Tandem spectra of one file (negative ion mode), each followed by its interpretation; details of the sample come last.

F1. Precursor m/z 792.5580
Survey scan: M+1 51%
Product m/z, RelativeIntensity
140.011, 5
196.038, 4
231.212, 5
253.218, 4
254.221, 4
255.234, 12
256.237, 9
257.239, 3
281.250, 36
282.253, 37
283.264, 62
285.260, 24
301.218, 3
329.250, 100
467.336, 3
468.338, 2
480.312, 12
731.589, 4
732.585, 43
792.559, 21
PE 18:0_22:5, C45H80NO8P, [M-H]-; phosphatidylethanolamine by its class-specific fragments. Double-bond positions are not determined. Retention time: 684 s. Energy setting: 25.
Peak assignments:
  m/z 792.559 precursor
  m/z 480.312 C23H47NO7P-
  m/z 329.250 C22H33O2-
  m/z 285.260 C21H33-
  m/z 283.264 C18H35O2-
  m/z 281.250 C18H33O2-
  m/z 255.234 C16H31O2-
  m/z 231.212 C17H27-
  m/z 196.038 C5H11NO5P-

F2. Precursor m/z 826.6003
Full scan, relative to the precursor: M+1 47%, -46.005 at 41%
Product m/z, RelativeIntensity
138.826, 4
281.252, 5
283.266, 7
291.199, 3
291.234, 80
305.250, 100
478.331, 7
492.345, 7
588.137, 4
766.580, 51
Ion formula C46H85NO9P-; adduct and structure open. Likely class: Glycerophospholipids. Estimated probability 0.94. Retention time: 686 s. Energy setting: 25.
Peak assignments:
  m/z 766.580 C44H81NO7P- loss of C2H4O2
  m/z 478.331 C24H49NO6P-
  m/z 305.250 C20H33O2-
  m/z 291.234 C19H31O2-
  m/z 283.266 C18H35O2-

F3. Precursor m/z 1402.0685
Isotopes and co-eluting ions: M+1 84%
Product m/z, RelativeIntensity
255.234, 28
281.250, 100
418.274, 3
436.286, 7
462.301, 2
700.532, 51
Ion formula C78H151N2O14P2-; adduct and structure open. Likely class: Glycerophospholipids. This ion alone may not settle the call. Estimated probability 0.98. Retention time: 688 s. Energy setting: 25.
Peak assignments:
  m/z 281.250 C18H33O2-
  m/z 255.234 C16H31O2-

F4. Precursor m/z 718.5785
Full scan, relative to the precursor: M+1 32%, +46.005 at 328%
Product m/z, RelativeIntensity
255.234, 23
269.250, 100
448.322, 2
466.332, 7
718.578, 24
Ion formula C40H81NO7P-; adduct and structure open. Likely class: Glycerophospholipids. Estimated probability 0.97. Retention time: 689 s. Energy setting: 25.
Peak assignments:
  m/z 718.578 precursor
  m/z 466.332 C23H49NO6P-
  m/z 269.250 C17H33O2-
  m/z 255.234 C16H31O2-

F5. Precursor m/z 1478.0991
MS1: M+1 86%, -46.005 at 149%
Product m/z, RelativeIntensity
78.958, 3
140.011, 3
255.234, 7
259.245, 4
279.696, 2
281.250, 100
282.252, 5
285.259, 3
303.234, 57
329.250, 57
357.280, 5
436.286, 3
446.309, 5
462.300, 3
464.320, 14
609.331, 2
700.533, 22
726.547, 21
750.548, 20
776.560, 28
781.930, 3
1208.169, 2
Ion formula C84H155N2O14P2-; adduct and structure open. Likely class: Glycerophospholipids. This ion alone may not settle the call. Estimated probability 0.94. Retention time: 690 s. Energy setting: 25.
Peak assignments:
  m/z 446.309 C30H40NO2-
  m/z 303.234 C20H31O2-
  m/z 281.250 C18H33O2-
  m/z 255.234 C16H31O2-

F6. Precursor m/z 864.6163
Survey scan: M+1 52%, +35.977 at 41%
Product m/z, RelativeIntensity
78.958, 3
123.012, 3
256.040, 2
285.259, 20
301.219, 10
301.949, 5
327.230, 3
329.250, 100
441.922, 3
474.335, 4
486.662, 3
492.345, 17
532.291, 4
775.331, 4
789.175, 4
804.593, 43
C49H87NO9P-; most likely C48H86NO7P as [M+HCOO]-. No structure assigned. Likely class: Glycerophospholipids. Estimated probability 0.95. Retention time: 694 s. Energy setting: 25.
Peak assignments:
  m/z 804.593 C47H83NO7P- loss of C2H4O2
  m/z 329.250 C22H33O2-
  m/z 301.219 C20H29O2-
  m/z 285.259 C21H33-

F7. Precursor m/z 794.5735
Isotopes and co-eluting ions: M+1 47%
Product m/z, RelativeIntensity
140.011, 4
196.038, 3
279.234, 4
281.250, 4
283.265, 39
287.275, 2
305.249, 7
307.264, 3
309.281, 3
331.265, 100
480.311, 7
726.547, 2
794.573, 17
PE 18:0_22:4, C45H82NO8P, [M-H]-; phosphatidylethanolamine by its class-specific fragments. Retention time: 704 s. Energy setting: 25.
Peak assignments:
  m/z 794.573 precursor
  m/z 480.311 C23H47NO7P-
  m/z 331.265 C22H35O2-
  m/z 305.249 C20H33O2-
  m/z 283.265 C18H35O2-
  m/z 281.250 C18H33O2-
  m/z 140.011 C2H7NO4P-

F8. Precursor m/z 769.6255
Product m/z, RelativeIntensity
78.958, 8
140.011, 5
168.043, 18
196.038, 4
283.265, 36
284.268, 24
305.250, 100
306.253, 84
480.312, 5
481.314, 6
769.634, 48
Ion formula C44H86N2O6P-; adduct and structure open. This ion alone may not settle the call. Estimated probability 0.94. Retention time: 709 s. Energy setting: 25.
Peak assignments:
  m/z 769.634 precursor
  m/z 305.250 C20H33O2-
  m/z 283.265 C18H35O2-
  m/z 196.038 C5H11NO5P-
  m/z 168.043 C4H11NO4P-
  m/z 140.011 C2H7NO4P-

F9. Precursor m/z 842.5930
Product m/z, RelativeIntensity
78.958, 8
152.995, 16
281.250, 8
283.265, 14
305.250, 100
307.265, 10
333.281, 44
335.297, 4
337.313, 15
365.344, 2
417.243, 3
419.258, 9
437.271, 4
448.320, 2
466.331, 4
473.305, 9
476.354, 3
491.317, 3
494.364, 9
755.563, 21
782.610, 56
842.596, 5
Ion formula C46H85NO10P-; adduct and structure open. Likely class: Glycerophospholipids. Estimated probability 0.95. Retention time: 711 s. Energy setting: 25.
Peak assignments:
  m/z 842.596 precursor
  m/z 755.563 C43H80O8P- loss of C3H5NO2
  m/z 494.364 C25H53NO6P-
  m/z 473.305 C25H46O6P-
  m/z 419.258 C21H40O6P-
  m/z 337.313 C22H41O2-
  m/z 335.297 C22H39O2-
  m/z 333.281 C22H37O2-
  m/z 307.265 C20H35O2-
  m/z 305.250 C20H33O2-
  m/z 283.265 C18H35O2-
  m/z 281.250 C18H33O2-
  m/z 152.995 C3H6O5P-

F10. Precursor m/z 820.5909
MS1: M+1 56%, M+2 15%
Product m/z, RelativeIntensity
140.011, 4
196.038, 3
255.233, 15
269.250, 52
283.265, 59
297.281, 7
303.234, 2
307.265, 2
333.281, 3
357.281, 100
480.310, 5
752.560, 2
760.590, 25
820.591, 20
PE 18:0_24:5, C47H84NO8P, [M-H]-; phosphatidylethanolamine by its class-specific fragments. Double-bond positions are not determined. Retention time: 712 s. Energy setting: 25.
Peak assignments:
  m/z 820.591 precursor
  m/z 480.310 C23H47NO7P-
  m/z 357.281 C24H37O2-
  m/z 297.281 C19H37O2-
  m/z 283.265 C18H35O2-
  m/z 269.250 C17H33O2-
  m/z 255.233 C16H31O2-

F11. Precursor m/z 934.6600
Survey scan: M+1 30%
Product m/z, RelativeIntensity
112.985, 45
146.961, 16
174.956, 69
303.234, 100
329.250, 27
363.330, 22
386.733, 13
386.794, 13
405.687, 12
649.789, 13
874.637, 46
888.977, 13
PC 20:4_24:2, C52H92NO8P, [M+HCOO]-; phosphatidylcholine by its class-specific fragments. Double-bond positions are not determined. Retention time: 713 s. Energy setting: 25.
Peak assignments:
  m/z 874.637 C51H89NO8P- loss of C2H4O2
  m/z 329.250 C22H33O2-
  m/z 303.234 C20H31O2-

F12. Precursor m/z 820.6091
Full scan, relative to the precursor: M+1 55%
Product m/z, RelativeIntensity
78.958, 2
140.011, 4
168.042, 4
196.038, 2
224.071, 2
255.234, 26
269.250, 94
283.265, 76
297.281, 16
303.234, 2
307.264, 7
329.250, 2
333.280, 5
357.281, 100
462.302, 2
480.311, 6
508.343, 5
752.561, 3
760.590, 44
Level 3: PC 17:0_18:0 | C43H86NO8P | [M+HCOO]-. Retention time: 714 s. Energy setting: 25.
Peak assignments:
  m/z 760.590 C42H83NO8P- loss of C2H4O2
  m/z 508.343 C25H51NO7P-
  m/z 480.311 C23H47NO7P-
  m/z 357.281 C24H37O2-
  m/z 333.280 C22H37O2-
  m/z 297.281 C19H37O2-
  m/z 283.265 C18H35O2-
  m/z 269.250 C17H33O2-
  m/z 255.234 C16H31O2-
  m/z 140.011 C2H7NO4P-

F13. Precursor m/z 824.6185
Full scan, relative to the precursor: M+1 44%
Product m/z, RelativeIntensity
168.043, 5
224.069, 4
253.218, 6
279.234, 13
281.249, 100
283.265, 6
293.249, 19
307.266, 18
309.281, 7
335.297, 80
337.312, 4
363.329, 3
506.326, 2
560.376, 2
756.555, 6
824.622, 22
Lipid: PE 42:3 (C47H88NO8P, [M-H]-). Only the total of carbons and double bonds is known. Retention time: 715 s. Energy setting: 25.
Peak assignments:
  m/z 824.622 precursor
  m/z 756.555 C42H79NO8P- loss of C5H8
  m/z 337.312 C22H41O2-
  m/z 335.297 C22H39O2-
  m/z 309.281 C20H37O2-
  m/z 307.266 C20H35O2-
  m/z 293.249 C19H33O2-
  m/z 283.265 C18H35O2-
  m/z 281.249 C18H33O2-
  m/z 279.234 C18H31O2-
  m/z 253.218 C16H29O2-
  m/z 168.043 C4H11NO4P-

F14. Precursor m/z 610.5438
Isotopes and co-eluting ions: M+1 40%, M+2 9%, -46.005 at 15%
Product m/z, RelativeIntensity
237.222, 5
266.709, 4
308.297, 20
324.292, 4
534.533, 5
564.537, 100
Ion formula C37H72NO5-; adduct and structure open. Likely class: Sphingolipids. Estimated probability 1.00. Retention time: 718 s. Energy setting: 25.
Peak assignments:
  m/z 564.537 C36H70NO3- loss of CH2O2
  m/z 324.292 C20H38NO2-
  m/z 308.297 C20H38NO-

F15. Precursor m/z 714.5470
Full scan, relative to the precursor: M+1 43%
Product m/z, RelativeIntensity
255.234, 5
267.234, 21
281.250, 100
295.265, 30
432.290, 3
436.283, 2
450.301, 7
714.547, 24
Ion formula C40H77NO7P-; adduct and structure open. Likely class: Glycerophospholipids. Estimated probability 1.00. Retention time: 723 s. Energy setting: 25.
Peak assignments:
  m/z 714.547 precursor
  m/z 450.301 C22H45NO6P-
  m/z 295.265 C19H35O2-
  m/z 281.250 C18H33O2-
  m/z 267.234 C17H31O2-
  m/z 255.234 C16H31O2-

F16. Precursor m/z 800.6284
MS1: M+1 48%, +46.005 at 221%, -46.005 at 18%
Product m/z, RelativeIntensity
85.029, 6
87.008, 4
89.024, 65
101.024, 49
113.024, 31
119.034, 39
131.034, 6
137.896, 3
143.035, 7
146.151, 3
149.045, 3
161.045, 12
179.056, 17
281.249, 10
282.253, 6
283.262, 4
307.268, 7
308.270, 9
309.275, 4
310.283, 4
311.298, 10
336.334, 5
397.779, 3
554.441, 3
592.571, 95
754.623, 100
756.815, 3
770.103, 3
Ion formula C45H86NO10-; adduct and structure open. Estimated probability 0.99. Retention time: 724 s. Energy setting: 25.
Peak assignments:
  m/z 754.623 C44H84NO8- loss of CH2O2
  m/z 592.571 C38H74NO3-
  m/z 281.249 C18H33O2-
  m/z 179.056 C6H11O6-
  m/z 161.045 C6H9O5-
  m/z 143.035 C6H7O4-
  m/z 119.034 C4H7O4-
  m/z 113.024 C5H5O3-
  m/z 85.029 C4H5O2-

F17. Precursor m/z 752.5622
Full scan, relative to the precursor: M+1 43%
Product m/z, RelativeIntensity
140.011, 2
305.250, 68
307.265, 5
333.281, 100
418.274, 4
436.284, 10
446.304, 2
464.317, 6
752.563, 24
C43H79NO7P-; most likely C43H80NO7P as [M-H]-. No structure assigned. Likely class: Glycerophospholipids. Estimated probability 0.98. Retention time: 725 s. Energy setting: 25.
Peak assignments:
  m/z 752.563 precursor
  m/z 464.317 C23H47NO6P-
  m/z 436.284 C21H43NO6P-
  m/z 333.281 C22H37O2-
  m/z 307.265 C20H35O2-
  m/z 305.250 C20H33O2-

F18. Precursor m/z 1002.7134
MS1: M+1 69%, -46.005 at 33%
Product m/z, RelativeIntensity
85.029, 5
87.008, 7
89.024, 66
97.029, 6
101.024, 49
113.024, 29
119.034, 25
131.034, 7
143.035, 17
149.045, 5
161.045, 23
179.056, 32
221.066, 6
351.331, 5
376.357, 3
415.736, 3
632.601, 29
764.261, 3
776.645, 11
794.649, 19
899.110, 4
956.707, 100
Ion formula C54H100NO15-; adduct and structure open. Likely class: Sphingolipids. Estimated probability 0.97. Retention time: 728 s. Energy setting: 25.
Peak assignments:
  m/z 956.707 C53H98NO13- loss of CH2O2
  m/z 776.645 C47H86NO7-
  m/z 632.601 C41H78NO3-
  m/z 161.045 C6H9O5-
  m/z 143.035 C6H7O4-
  m/z 119.034 C4H7O4-

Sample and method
Organism or sample type: Homo sapiens
Instrument: ABI Sciex 6600 TripleTOF
Study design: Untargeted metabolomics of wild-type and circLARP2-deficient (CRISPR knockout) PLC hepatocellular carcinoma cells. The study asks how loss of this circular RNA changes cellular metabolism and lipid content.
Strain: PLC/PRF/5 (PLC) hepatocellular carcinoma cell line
Genotype: circLARP2 knockout
Material: Cultured cells
This injection: chromatography: HILIC; ACQUITY UPLC BEH Amide (100 x 2.1mm,1.7um)
Project: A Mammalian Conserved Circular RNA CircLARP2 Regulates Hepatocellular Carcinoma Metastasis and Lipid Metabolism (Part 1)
